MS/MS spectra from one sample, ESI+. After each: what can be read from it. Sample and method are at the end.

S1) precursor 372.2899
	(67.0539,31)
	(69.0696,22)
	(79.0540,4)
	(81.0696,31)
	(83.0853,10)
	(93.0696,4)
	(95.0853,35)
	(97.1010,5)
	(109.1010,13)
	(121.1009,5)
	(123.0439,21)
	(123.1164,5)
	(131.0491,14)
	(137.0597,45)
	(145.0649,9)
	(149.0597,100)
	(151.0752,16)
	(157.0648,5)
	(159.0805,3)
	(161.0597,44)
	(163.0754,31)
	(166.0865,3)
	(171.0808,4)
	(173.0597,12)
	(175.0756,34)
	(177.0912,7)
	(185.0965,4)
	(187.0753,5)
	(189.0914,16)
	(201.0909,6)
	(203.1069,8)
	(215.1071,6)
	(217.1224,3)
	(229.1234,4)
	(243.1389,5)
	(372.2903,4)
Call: Best ion formula, uncertain: C24H38NO2+. RT 599 s.
Peak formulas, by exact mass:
  67.0539 = C5H7+
  69.0696 = C5H9+
  79.0540 = C6H7+
  81.0696 = C6H9+
  83.0853 = C6H11+
  93.0696 = C7H9+
  95.0853 = C7H11+
  97.1010 = C7H13+
  109.1010 = C8H13+
  121.1009 = C9H13+
  123.0439 = C7H7O2+
  123.1164 = C9H15+
  131.0491 = C9H7O+
  137.0597 = C8H9O2+
  145.0649 = C10H9O+
  149.0597 = C9H9O2+
  151.0752 = C9H11O2+
  157.0648 = C11H9O+
  161.0597 = C10H9O2+
  163.0754 = C10H11O2+
  173.0597 = C11H9O2+
  175.0756 = C11H11O2+
  177.0912 = C11H13O2+
  185.0965 = C13H13O+
  187.0753 = C12H11O2+
  189.0914 = C12H13O2+
  201.0909 = C13H13O2+
  203.1069 = C13H15O2+
  215.1071 = C14H15O2+
  372.2903 = precursor

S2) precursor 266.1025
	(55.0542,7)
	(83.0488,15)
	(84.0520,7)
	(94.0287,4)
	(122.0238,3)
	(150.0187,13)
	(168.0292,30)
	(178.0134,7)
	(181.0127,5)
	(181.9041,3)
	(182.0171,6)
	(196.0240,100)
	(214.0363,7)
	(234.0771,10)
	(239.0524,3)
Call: Best ion formula, uncertain: C13H16NO5+. RT 600 s.
Peak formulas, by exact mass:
  55.0542 = C4H7+
  83.0488 = C5H7O+
  150.0187 = C7H4NO3+
  168.0292 = C7H6NO4+
  181.0127 = C8H5O5+
  196.0240 = C8H6NO5+

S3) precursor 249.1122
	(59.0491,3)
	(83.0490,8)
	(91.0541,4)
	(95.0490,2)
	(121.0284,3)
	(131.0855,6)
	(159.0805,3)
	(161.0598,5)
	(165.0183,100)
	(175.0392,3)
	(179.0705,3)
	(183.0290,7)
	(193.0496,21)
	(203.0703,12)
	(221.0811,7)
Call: Ion formula C14H17O4+; adduct and structure open. RT 601 s.
Peak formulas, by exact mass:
  83.0490 = C5H7O+
  91.0541 = C7H7+
  131.0855 = C10H11+
  161.0598 = C10H9O2+
  165.0183 = C8H5O4+
  193.0496 = C10H9O4+
  203.0703 = C12H11O3+
  221.0811 = C12H13O4+

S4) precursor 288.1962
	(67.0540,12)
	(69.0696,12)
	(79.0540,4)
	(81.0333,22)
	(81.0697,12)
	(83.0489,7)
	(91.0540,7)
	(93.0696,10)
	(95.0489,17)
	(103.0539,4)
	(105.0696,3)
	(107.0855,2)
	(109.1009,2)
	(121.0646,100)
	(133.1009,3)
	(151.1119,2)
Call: Ion formula C18H26NO2+; adduct and structure open. Class: Phenols. RT 609 s.
Peak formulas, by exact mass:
  67.0540 = C5H7+
  69.0696 = C5H9+
  81.0333 = C5H5O+
  81.0697 = C6H9+
  83.0489 = C5H7O+
  91.0540 = C7H7+
  93.0696 = C7H9+
  95.0489 = C6H7O+
  103.0539 = C8H7+
  121.0646 = C8H9O+

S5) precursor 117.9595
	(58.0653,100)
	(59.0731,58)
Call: Unknown. RT 615 s.

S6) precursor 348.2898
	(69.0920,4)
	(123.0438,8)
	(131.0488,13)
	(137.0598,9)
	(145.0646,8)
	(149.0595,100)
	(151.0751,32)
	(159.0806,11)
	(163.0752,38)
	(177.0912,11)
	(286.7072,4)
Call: Ion formula C22H38NO2+; adduct and structure open. Class: Carboxylic acids and derivatives. RT 616 s.
Peak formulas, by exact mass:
  123.0438 = C7H7O2+
  131.0488 = C9H7O+
  137.0598 = C8H9O2+
  145.0646 = C10H9O+
  149.0595 = C9H9O2+
  151.0751 = C9H11O2+
  159.0806 = C11H11O+
  163.0752 = C10H11O2+
  177.0912 = C11H13O2+

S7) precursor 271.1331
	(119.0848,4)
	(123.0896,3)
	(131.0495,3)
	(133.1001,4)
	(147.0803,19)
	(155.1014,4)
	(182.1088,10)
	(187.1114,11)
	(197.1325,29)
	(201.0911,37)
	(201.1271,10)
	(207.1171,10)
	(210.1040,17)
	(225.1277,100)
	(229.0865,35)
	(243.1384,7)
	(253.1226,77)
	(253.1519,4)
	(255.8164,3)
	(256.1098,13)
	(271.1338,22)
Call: Ion formula C17H19O3+; adduct and structure open. RT 622 s.
Peak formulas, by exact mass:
  147.0803 = C10H11O+
  182.1088 = C14H14+•
  187.1114 = C13H15O+
  197.1325 = C15H17+
  201.0911 = C13H13O2+
  201.1271 = C14H17O+
  207.1171 = C16H15+
  210.1040 = C15H14O+•
  225.1277 = C16H17O+
  229.0865 = C14H13O3+
  243.1384 = C16H19O2+
  253.1226 = C17H17O2+
  256.1098 = C16H16O3+•
  271.1338 = precursor

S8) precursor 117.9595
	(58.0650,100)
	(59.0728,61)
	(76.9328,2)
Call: No annotation. RT 623 s.

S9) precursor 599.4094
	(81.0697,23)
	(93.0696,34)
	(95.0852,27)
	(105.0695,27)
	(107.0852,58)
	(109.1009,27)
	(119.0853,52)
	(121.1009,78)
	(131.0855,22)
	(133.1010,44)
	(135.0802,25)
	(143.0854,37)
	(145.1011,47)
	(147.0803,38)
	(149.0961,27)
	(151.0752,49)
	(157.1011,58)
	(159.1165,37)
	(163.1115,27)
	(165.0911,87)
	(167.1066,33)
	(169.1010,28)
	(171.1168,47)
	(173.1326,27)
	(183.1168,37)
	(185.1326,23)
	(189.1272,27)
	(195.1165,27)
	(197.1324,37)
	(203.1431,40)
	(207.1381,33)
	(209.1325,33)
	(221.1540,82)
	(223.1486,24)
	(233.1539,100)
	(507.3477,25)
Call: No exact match. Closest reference: Antheraxanthin, CC(C=CC=C(C)C=CC1=C(C)CC(O)CC1(C)C)=CC=CC=C(C)C=CC=C(C)C=CC12OC1(C)CC(O)CC2(C)C ([M+H]+ 585.4302), shifted by +13.9793 (+O -H2). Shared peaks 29, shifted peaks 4. Formula C40H54O4, [M+H]+. The link is tentative. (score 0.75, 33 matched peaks). RT 629 s.
Peak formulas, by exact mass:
  93.0696 = C7H9+
  95.0852 = C7H11+
  105.0695 = C8H9+
  107.0852 = C8H11+
  109.1009 = C8H13+
  119.0853 = C9H11+
  121.1009 = C9H13+
  131.0855 = C10H11+
  133.1010 = C10H13+
  135.0802 = C9H11O+
  143.0854 = C11H11+
  145.1011 = C11H13+
  147.0803 = C10H11O+
  149.0961 = C10H13O+
  157.1011 = C12H13+
  159.1165 = C12H15+
  163.1115 = C11H15O+
  165.0911 = C10H13O2+
  169.1010 = C13H13+
  171.1168 = C13H15+
  173.1326 = C13H17+
  183.1168 = C14H15+
  185.1326 = C14H17+
  189.1272 = C13H17O+
  195.1165 = C15H15+
  197.1324 = C15H17+
  203.1431 = C14H19O+
  209.1325 = C16H17+
  221.1540 = C14H21O2+
  223.1486 = C17H19+

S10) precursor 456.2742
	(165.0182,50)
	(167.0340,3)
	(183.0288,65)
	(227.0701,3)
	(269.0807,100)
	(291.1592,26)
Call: Best ion formula, uncertain: C27H38NO5+. RT 636 s.
Peak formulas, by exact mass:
  165.0182 = C8H5O4+
  183.0288 = C8H7O5+
  269.0807 = C16H13O4+
  291.1592 = C17H23O4+

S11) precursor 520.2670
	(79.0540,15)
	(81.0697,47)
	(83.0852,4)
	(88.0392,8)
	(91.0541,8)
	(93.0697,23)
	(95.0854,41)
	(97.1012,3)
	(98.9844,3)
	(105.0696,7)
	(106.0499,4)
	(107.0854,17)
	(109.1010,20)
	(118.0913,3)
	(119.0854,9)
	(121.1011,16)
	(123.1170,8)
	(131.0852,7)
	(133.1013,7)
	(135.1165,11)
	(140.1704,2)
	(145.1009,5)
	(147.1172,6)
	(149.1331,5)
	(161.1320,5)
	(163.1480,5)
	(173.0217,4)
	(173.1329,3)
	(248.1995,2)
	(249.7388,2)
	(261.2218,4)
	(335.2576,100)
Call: Ion formula C24H43NO9P+; adduct and structure open. Class: Glycerophospholipids. RT 638 s.
Peak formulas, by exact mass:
  79.0540 = C6H7+
  81.0697 = C6H9+
  83.0852 = C6H11+
  88.0392 = C3H6NO2+
  91.0541 = C7H7+
  93.0697 = C7H9+
  95.0854 = C7H11+
  105.0696 = C8H9+
  107.0854 = C8H11+
  109.1010 = C8H13+
  119.0854 = C9H11+
  121.1011 = C9H13+
  123.1170 = C9H15+
  131.0852 = C10H11+
  133.1013 = C10H13+
  135.1165 = C10H15+
  145.1009 = C11H13+
  147.1172 = C11H15+
  149.1331 = C11H17+
  161.1320 = C12H17+
  163.1480 = C12H19+
  335.2576 = C21H35O3+

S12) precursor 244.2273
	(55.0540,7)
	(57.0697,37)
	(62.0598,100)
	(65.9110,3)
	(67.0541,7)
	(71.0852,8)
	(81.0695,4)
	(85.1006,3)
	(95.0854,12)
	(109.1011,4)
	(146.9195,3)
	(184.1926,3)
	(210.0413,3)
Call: C14H29NO2, seen as [M+H]+. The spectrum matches N-lauroylethanolamine, CCCCCCCCCCCC(=O)NCCO (MSI level 2). Chain isomers are possible. Compound class: Organic nitrogen compounds / Organonitrogen compounds. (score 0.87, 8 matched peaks). RT 646 s.
Peak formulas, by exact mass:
  55.0540 = C4H7+
  57.0697 = C4H9+
  62.0598 = C2H8NO+
  67.0541 = C5H7+
  71.0852 = C5H11+
  81.0695 = C6H9+
  95.0854 = C7H11+
  109.1011 = C8H13+

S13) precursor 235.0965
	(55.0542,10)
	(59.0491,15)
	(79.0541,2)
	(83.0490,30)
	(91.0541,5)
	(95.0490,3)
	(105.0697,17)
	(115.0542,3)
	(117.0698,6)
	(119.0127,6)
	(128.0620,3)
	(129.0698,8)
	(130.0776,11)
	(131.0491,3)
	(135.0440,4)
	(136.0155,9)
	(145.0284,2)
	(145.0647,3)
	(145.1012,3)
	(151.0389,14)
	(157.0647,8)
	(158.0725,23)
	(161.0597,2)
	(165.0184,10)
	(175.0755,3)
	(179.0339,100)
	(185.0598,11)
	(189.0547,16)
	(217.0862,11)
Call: Ion formula C13H15O4+; adduct and structure open. RT 649 s.
Peak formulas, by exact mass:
  55.0542 = C4H7+
  59.0491 = C3H7O+
  83.0490 = C5H7O+
  91.0541 = C7H7+
  105.0697 = C8H9+
  117.0698 = C9H9+
  129.0698 = C10H9+
  130.0776 = C10H10+•
  135.0440 = C8H7O2+
  151.0389 = C8H7O3+
  157.0647 = C11H9O+
  158.0725 = C11H10O+•
  165.0184 = C8H5O4+
  179.0339 = C9H7O4+
  185.0598 = C12H9O2+
  189.0547 = C11H9O3+
  217.0862 = C13H13O3+

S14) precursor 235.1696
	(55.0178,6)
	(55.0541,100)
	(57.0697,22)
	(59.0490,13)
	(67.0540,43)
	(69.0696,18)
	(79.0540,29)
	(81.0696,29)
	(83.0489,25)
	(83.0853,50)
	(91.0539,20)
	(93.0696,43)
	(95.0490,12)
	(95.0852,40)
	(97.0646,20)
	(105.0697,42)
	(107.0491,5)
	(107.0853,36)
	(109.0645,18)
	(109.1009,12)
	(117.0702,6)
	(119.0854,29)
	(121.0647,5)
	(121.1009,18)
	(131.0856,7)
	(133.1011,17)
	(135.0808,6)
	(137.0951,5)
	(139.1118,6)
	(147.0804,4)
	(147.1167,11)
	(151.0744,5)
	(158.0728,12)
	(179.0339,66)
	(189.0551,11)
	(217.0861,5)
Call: Ion formula C15H23O2+; adduct and structure open. May be an in-source fragment. RT 670 s.
Peak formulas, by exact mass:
  55.0178 = C3H3O+
  55.0541 = C4H7+
  57.0697 = C4H9+
  59.0490 = C3H7O+
  67.0540 = C5H7+
  69.0696 = C5H9+
  79.0540 = C6H7+
  81.0696 = C6H9+
  83.0489 = C5H7O+
  83.0853 = C6H11+
  91.0539 = C7H7+
  93.0696 = C7H9+
  95.0490 = C6H7O+
  95.0852 = C7H11+
  97.0646 = C6H9O+
  105.0697 = C8H9+
  107.0491 = C7H7O+
  107.0853 = C8H11+
  109.0645 = C7H9O+
  109.1009 = C8H13+
  117.0702 = C9H9+
  119.0854 = C9H11+
  121.0647 = C8H9O+
  121.1009 = C9H13+
  131.0856 = C10H11+
  133.1011 = C10H13+
  135.0808 = C9H11O+
  137.0951 = C9H13O+
  139.1118 = C9H15O+
  147.0804 = C10H11O+
  147.1167 = C11H15+
  151.0744 = C9H11O2+

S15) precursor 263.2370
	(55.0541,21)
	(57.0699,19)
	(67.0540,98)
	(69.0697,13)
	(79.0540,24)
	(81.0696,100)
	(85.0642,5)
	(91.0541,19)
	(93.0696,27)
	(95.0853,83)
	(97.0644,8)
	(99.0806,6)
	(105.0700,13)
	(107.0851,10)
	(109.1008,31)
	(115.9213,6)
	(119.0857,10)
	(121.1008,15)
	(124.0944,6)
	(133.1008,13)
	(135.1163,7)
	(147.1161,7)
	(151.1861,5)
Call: Ion formula C18H31O+; adduct and structure open. Class: Fatty Acyls. RT 682 s.
Peak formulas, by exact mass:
  55.0541 = C4H7+
  57.0699 = C4H9+
  67.0540 = C5H7+
  69.0697 = C5H9+
  79.0540 = C6H7+
  81.0696 = C6H9+
  85.0642 = C5H9O+
  91.0541 = C7H7+
  93.0696 = C7H9+
  95.0853 = C7H11+
  97.0644 = C6H9O+
  99.0806 = C6H11O+
  105.0700 = C8H9+
  107.0851 = C8H11+
  109.1008 = C8H13+
  119.0857 = C9H11+
  121.1008 = C9H13+
  133.1008 = C10H13+
  135.1163 = C10H15+
  147.1161 = C11H15+

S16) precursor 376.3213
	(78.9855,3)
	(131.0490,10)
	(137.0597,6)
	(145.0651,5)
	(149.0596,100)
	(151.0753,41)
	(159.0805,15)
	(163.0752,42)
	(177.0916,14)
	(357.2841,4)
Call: Level 2: C24H41NO2 | [M+H]+ | CCCCCCCCCCCCCCCCNC(C(=O)O)c1ccccc1 Branching and double-bond position are not determined by this spectrum. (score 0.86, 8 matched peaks). RT 683 s.
Peak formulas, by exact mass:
  131.0490 = C9H7O+
  137.0597 = C8H9O2+
  145.0651 = C10H9O+
  149.0596 = C9H9O2+
  151.0753 = C9H11O2+
  159.0805 = C11H11O+
  163.0752 = C10H11O2+
  177.0916 = C11H13O2+

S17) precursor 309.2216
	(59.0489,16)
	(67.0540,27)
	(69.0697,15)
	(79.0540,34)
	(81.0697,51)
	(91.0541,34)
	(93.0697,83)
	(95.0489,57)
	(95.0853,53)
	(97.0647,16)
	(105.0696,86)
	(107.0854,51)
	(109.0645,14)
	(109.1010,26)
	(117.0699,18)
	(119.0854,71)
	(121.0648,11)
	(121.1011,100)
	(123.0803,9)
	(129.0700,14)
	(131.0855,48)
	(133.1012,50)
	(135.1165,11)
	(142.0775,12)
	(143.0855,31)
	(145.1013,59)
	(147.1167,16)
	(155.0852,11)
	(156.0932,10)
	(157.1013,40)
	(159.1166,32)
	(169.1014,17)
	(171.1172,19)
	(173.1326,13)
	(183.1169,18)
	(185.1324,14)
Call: Ion formula C22H29O+; adduct and structure open. RT 692 s.
Peak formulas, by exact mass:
  59.0489 = C3H7O+
  67.0540 = C5H7+
  69.0697 = C5H9+
  79.0540 = C6H7+
  81.0697 = C6H9+
  91.0541 = C7H7+
  93.0697 = C7H9+
  95.0489 = C6H7O+
  95.0853 = C7H11+
  97.0647 = C6H9O+
  105.0696 = C8H9+
  107.0854 = C8H11+
  109.0645 = C7H9O+
  109.1010 = C8H13+
  117.0699 = C9H9+
  119.0854 = C9H11+
  121.0648 = C8H9O+
  121.1011 = C9H13+
  123.0803 = C8H11O+
  129.0700 = C10H9+
  131.0855 = C10H11+
  133.1012 = C10H13+
  135.1165 = C10H15+
  142.0775 = C11H10+•
  143.0855 = C11H11+
  145.1013 = C11H13+
  147.1167 = C11H15+
  155.0852 = C12H11+
  156.0932 = C12H12+•
  157.1013 = C12H13+
  159.1166 = C12H15+
  169.1014 = C13H13+
  171.1172 = C13H15+
  173.1326 = C13H17+
  183.1169 = C14H15+
  185.1324 = C14H17+

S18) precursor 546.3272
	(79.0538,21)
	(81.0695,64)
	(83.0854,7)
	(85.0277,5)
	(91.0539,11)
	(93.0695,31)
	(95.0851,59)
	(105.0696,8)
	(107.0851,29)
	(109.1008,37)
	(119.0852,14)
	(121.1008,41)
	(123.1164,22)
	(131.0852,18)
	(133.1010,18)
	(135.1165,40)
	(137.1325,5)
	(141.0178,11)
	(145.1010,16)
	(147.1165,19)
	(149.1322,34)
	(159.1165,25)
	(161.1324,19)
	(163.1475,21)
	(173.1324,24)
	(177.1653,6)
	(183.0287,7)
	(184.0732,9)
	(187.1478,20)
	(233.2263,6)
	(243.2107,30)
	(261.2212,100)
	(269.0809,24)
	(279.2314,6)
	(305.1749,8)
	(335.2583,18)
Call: Ion C27H48NO10+, likely [M+NH4]+ of C27H44O10; structure open. Class: Fatty Acyls. RT 692 s.
Peak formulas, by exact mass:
  79.0538 = C6H7+
  81.0695 = C6H9+
  83.0854 = C6H11+
  85.0277 = C4H5O2+
  91.0539 = C7H7+
  93.0695 = C7H9+
  95.0851 = C7H11+
  105.0696 = C8H9+
  107.0851 = C8H11+
  109.1008 = C8H13+
  119.0852 = C9H11+
  121.1008 = C9H13+
  123.1164 = C9H15+
  131.0852 = C10H11+
  133.1010 = C10H13+
  135.1165 = C10H15+
  137.1325 = C10H17+
  141.0178 = C6H5O4+
  145.1010 = C11H13+
  147.1165 = C11H15+
  149.1322 = C11H17+
  159.1165 = C12H15+
  161.1324 = C12H17+
  163.1475 = C12H19+
  173.1324 = C13H17+
  183.0287 = C8H7O5+
  187.1478 = C14H19+
  233.2263 = C17H29+
  243.2107 = C18H27+
  261.2212 = C18H29O+
  269.0809 = C16H13O4+
  279.2314 = C18H31O2+
  335.2583 = C21H35O3+

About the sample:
Sample origin: Piper
MS platform: Orbitrap ID-X
Preparation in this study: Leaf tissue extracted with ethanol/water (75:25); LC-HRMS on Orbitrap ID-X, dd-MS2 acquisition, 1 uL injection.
Extract: ethanol/water 75:25
Method: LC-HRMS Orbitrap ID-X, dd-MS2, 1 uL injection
Material: leaf
Study: Piper Plants LC-HRMS Screening
MassIVE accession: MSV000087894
